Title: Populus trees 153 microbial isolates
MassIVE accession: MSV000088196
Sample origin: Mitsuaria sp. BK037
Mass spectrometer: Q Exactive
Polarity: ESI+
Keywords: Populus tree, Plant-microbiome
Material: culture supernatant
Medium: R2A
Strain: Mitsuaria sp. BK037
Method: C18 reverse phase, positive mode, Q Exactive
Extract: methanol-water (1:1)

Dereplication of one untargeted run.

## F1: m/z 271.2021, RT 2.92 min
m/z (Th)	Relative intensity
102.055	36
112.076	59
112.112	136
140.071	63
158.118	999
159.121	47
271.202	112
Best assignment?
The ion is C14H27N2O3+. Class: Carboxylic acids and derivatives. Confidence 1.00.
Fragment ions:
- 112.076 = C6H10NO+
- 112.112 = C7H14N+
- 140.071 = C7H10NO2+
- 158.118 = C8H16NO2+
- 271.202 = C14H27N2O3+ precursor

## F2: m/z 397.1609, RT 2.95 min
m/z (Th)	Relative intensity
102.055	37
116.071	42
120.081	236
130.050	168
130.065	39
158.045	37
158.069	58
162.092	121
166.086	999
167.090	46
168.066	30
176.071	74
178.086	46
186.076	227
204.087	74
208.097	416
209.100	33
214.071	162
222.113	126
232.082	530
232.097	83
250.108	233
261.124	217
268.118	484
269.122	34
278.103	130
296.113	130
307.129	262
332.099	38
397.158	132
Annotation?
Ion C18H25N2O8+, likely [M+H]+ of C18H24N2O8; structure open. Class: Carboxylic acids and derivatives. Confidence 0.98.
Fragment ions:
- 116.071 = C5H10NO2+
- 120.081 = C8H10N+
- 130.050 = C5H8NO3+
- 162.092 = C10H12NO+
- 166.086 = C9H12NO2+
- 176.071 = C10H10NO2+
- 178.086 = C10H12NO2+
- 186.076 = C8H12NO4+
- 204.087 = C8H14NO5+
- 208.097 = C11H14NO3+
- 214.071 = C9H12NO5+
- 222.113 = C12H16NO3+
- 232.082 = C9H14NO6+
- 232.097 = C13H14NO3+
- 250.108 = C13H16NO4+
- 261.124 = C14H17N2O3+
- 268.118 = C13H18NO5+
- 278.103 = C14H16NO5+
- 296.113 = C14H18NO6+
- 307.129 = C15H19N2O5+ loss of C3H6O3
- 397.158 = C18H25N2O8+ precursor

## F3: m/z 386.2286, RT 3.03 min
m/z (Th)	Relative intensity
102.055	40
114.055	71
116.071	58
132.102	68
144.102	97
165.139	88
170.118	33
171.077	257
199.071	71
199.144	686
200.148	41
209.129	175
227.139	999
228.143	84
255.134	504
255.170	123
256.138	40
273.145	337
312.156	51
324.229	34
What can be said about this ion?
Ion C18H32N3O6+, likely [M+H]+ of C18H31N3O6; structure open. Confidence 0.76.
Fragment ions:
- 102.055 = C4H8NO2+
- 114.055 = C5H8NO2+
- 116.071 = C5H10NO2+
- 132.102 = C6H14NO2+
- 144.102 = C7H14NO2+
- 165.139 = C10H17N2+
- 171.077 = C7H11N2O3+
- 199.071 = C8H11N2O4+
- 199.144 = C10H19N2O2+
- 209.129 = C11H17N2O2+
- 227.139 = C11H19N2O3+
- 255.134 = C12H19N2O4+
- 255.170 = C13H23N2O3+
- 273.145 = C12H21N2O5+
- 312.156 = C14H22N3O5+ loss of C4H10O

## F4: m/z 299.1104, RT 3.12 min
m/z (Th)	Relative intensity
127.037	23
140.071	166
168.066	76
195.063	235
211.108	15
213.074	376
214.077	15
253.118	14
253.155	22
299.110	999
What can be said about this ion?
Ion C12H20NaO7+, likely [M+Na]+ of C12H20O7; structure open. Another ion of the same compound would help confirm this. Confidence 0.90.
Fragment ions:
- 127.037 = C4H8NaO3+
- 195.063 = C8H12NaO4+
- 213.074 = C8H14NaO5+ loss of C4H6O2
- 299.110 = C12H20NaO7+ precursor

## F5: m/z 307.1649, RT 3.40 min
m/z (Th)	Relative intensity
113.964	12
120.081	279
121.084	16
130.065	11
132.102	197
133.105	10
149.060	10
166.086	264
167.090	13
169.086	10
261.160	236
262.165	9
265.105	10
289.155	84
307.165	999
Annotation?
Ion C16H23N2O4+, likely [M+H]+ of C16H22N2O4; structure open. Class: Carboxylic acids and derivatives. Confidence 0.92.
Fragment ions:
- 120.081 = C8H10N+
- 132.102 = C6H14NO2+
- 166.086 = C9H12NO2+
- 261.160 = C15H21N2O2+ loss of CH2O2
- 289.155 = C16H21N2O3+ loss of H2O
- 307.165 = C16H23N2O4+ precursor

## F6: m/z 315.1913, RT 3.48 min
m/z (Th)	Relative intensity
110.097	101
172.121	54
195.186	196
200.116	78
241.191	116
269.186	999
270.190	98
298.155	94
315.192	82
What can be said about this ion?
Ion C15H27N2O5+, likely [M+H]+ of C15H26N2O5; structure open. Class: Carboxylic acids and derivatives. Confidence 0.91.
Fragment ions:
- 110.097 = C7H12N+
- 195.186 = C12H23N2+
- 241.191 = C13H25N2O2+ loss of C2H2O3
- 269.186 = C14H25N2O3+ loss of CH2O2
- 315.192 = C15H27N2O5+ precursor

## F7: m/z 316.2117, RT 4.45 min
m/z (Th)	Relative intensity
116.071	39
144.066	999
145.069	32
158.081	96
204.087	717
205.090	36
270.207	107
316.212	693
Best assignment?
Ion C16H30NO5+, likely [M+H]+ of C16H29NO5; structure open. Class: Carboxylic acids and derivatives. Confidence 0.99.
Fragment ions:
- 144.066 = C6H10NO3+
- 158.081 = C7H12NO3+
- 204.087 = C8H14NO5+
- 270.207 = C15H28NO3+ loss of CH2O2
- 316.212 = C16H30NO5+ precursor

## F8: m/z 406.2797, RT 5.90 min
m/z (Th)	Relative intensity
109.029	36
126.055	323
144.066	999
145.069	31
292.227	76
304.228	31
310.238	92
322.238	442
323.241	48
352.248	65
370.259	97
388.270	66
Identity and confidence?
Ion C20H40NO7+, likely [M+H]+ of C20H39NO7; structure open. Confidence 0.96.
Candidates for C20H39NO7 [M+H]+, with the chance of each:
- CCCCCCCCCCCC(O)CC(=O)NC(C=O)C(O)C(O)C(O)CO (0.15)
- CCCCCCCCCCCC(O)CC(=O)NC1C(O)OC(CO)C(O)C1O (in silico) (0.06)
- CCCCCCCCCCCCC(O)C(=O)NC(C=O)C(O)C(O)C(O)CO (0.04)
- not listed (0.75)
Fragment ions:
- 126.055 = C6H8NO2+
- 144.066 = C6H10NO3+
- 292.227 = C18H30NO2+
- 310.238 = C18H32NO3+ loss of C2H8O4
- 322.238 = C19H32NO3+ loss of CH8O4
- 352.248 = C20H34NO4+ loss of 3 H2O
- 370.259 = C20H36NO5+ loss of 2 H2O
- 388.270 = C20H38NO6+ loss of H2O

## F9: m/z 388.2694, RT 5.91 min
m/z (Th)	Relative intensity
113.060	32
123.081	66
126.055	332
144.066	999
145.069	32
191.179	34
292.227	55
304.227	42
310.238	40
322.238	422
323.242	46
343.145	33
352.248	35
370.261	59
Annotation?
The ion is C20H38NO6+. Confidence 0.99.
Candidates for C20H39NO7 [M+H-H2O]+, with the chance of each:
- CCCCCCCCCCCC(O)CC(=O)NC(C=O)C(O)C(O)C(O)CO (0.22)
- CCCCCCCCCCCC(O)CC(=O)NC1C(O)OC(CO)C(O)C1O (in silico) (0.11)
- not listed (0.67)
Fragment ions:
- 123.081 = C8H11O+
- 126.055 = C6H8NO2+
- 144.066 = C6H10NO3+
- 292.227 = C18H30NO2+ loss of C2H8O4
- 304.227 = C19H30NO2+ loss of CH8O4
- 310.238 = C18H32NO3+ loss of C2H6O3
- 322.238 = C19H32NO3+ loss of CH6O3
- 370.261 = C20H36NO5+ loss of H2O

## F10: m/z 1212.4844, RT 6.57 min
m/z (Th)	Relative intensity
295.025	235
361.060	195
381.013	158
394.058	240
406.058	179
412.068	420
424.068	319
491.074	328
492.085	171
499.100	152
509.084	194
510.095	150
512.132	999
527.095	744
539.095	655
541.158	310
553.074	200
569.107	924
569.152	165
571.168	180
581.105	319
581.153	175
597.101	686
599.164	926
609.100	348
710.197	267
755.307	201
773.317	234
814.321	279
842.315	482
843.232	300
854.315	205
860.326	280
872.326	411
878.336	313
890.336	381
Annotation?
Not annotated.

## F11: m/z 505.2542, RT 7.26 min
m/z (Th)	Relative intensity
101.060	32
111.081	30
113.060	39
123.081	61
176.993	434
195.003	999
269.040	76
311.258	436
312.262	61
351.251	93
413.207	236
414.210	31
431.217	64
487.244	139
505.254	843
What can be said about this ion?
Lipid LPG 16:1 (C22H43O9P, [M+Na]+); chains and positions are not fixed. Confidence 0.96.
Fragment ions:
- 123.081 = C8H11O+
- 176.993 = C3H7NaO5P+
- 195.003 = C3H9NaO6P+
- 269.040 = C6H15NaO8P+
- 311.258 = C19H35O3+
- 351.251 = C19H36NaO4+
- 413.207 = C19H35NaO6P+ loss of C3H8O3
- 431.217 = C19H37NaO7P+ loss of C3H6O2
- 487.244 = C22H41NaO8P+ loss of H2O
- 505.254 = C22H43NaO9P+ precursor

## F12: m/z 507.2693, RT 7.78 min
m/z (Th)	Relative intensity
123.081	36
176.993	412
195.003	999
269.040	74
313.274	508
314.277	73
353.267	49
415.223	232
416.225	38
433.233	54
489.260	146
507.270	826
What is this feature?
Lipid LPG 16:0 (C22H45O9P, [M+Na]+); chains and positions are not fixed. Confidence 0.92.
Fragment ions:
- 176.993 = C3H7NaO5P+
- 195.003 = C3H9NaO6P+
- 313.274 = C19H37O3+
- 353.267 = C19H38NaO4+
- 415.223 = C19H37NaO6P+ loss of C3H8O3
- 433.233 = C19H39NaO7P+ loss of C3H6O2
- 489.260 = C22H43NaO8P+ loss of H2O
- 507.270 = C22H45NaO9P+ precursor

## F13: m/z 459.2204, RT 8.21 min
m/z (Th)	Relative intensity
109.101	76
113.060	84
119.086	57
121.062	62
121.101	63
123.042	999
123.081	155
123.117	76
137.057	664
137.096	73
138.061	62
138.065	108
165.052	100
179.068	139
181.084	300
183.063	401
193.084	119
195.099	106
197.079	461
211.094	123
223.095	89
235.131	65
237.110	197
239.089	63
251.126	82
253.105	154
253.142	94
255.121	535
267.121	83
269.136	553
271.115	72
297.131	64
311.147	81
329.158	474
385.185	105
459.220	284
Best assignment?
The ion is C20H36NaO10+. Another ion of the same compound would help confirm this. Confidence 0.90.
Fragment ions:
- 109.101 = C8H13+
- 113.060 = C6H9O2+
- 119.086 = C9H11+
- 121.062 = C6H10NaO+
- 121.101 = C9H13+
- 123.042 = C5H8NaO2+
- 123.081 = C8H11O+
- 123.117 = C9H15+
- 137.057 = C6H10NaO2+
- 137.096 = C9H13O+
- 165.052 = C7H10NaO3+
- 179.068 = C8H12NaO3+
- 181.084 = C8H14NaO3+
- 183.063 = C7H12NaO4+
- 193.084 = C9H14NaO3+
- 195.099 = C9H16NaO3+
- 197.079 = C8H14NaO4+
- 211.094 = C9H16NaO4+
- 223.095 = C10H16NaO4+
- 235.131 = C12H20NaO3+
- 237.110 = C11H18NaO4+
- 239.089 = C10H16NaO5+
- 251.126 = C12H20NaO4+
- 253.105 = C11H18NaO5+
- 253.142 = C12H22NaO4+
- 255.121 = C11H20NaO5+
- 267.121 = C12H20NaO5+
- 269.136 = C12H22NaO5+
- 271.115 = C11H20NaO6+
- 297.131 = C13H22NaO6+
- 311.147 = C14H24NaO6+
- 329.158 = C14H26NaO7+
- 385.185 = C19H29O8+ loss of CH7NaO2
- 459.220 = C20H36NaO10+ precursor
